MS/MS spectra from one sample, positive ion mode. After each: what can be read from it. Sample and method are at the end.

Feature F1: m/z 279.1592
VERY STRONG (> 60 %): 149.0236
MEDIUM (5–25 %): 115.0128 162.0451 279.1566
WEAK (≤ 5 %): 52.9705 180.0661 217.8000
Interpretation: C16H23O4+; most likely C16H22O4 as [M+H]+. No structure assigned. Class: Benzene and substituted derivatives. RT 34.1 min.
Ranked candidates for C16H22O4 [M+H]+: Dibutyl phthalate, CCCCOC(=O)c1ccccc1C(=O)OCCCC, p=0.15 | Octyl hydrogen phthalate, CCCCCCCCOC(=O)c1ccccc1C(=O)O, p=0.06 | Diisobutyl phthalate, CC(C)COC(=O)c1ccccc1C(=O)OCC(C)C, p=0.05 | not listed, p=0.74
Peak assignments: 149.0236 = C8H5O3+ loss of C8H18O | 279.1566 = C16H23O4+ precursor

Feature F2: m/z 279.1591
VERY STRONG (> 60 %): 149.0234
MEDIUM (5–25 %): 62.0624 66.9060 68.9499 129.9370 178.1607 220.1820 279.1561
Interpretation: C16H23O4+; most likely C16H22O4 as [M+H]+. No structure assigned. RT 34.4 min.
Ranked candidates for C16H22O4 [M+H]+: Dibutyl phthalate, CCCCOC(=O)c1ccccc1C(=O)OCCCC, p=0.14 | Octyl hydrogen phthalate, CCCCCCCCOC(=O)c1ccccc1C(=O)O, p=0.06 | Diisobutyl phthalate, CC(C)COC(=O)c1ccccc1C(=O)OCC(C)C, p=0.05 | not listed, p=0.75
Peak assignments: 149.0234 = C8H5O3+ loss of C8H18O | 279.1561 = C16H23O4+ precursor

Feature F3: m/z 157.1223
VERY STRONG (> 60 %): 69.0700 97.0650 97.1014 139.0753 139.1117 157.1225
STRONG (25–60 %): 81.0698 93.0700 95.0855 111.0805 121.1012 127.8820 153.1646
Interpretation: C9H17O2+; most likely C9H16O2 as [M+H]+. No structure assigned. RT 34.5 min.
Ranked candidates for C9H16O2 [M+H]+: Hept-trans-2-en-1-yl acetate, CCCCC=CCOC(C)=O, p=0.25 | Allyl hexanoate, C=CCOC(=O)CCCCC, p=0.08 | hex-2-en-1-yl propanoate, CCCC=CCOC(=O)CC, p=0.05 | Delta-nonalactone, CCCCC1CCCC(=O)O1, p=0.04 | not listed, p=0.58
Peak assignments: 69.0700 = C5H9+ loss of C4H8O2 | 81.0698 = C6H9+ loss of C3H8O2 | 93.0700 = C7H9+ loss of C2H8O2 | 95.0855 = C7H11+ loss of C2H6O2 | 97.0650 = C6H9O+ loss of C3H8O | 97.1014 = C7H13+ loss of C2H4O2 | 111.0805 = C7H11O+ loss of C2H6O | 121.1012 = C9H13+ loss of 2 H2O | 139.1117 = C9H15O+ loss of H2O | 157.1225 = C9H17O2+ precursor

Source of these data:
Source given for the study: environmental samples
Preparation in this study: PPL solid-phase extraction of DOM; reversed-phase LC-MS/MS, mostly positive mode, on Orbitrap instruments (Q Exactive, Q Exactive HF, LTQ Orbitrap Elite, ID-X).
Material: algae extract 45% in marine DOM
Method: laboratory 24
Extract: PPL solid-phase extraction
Data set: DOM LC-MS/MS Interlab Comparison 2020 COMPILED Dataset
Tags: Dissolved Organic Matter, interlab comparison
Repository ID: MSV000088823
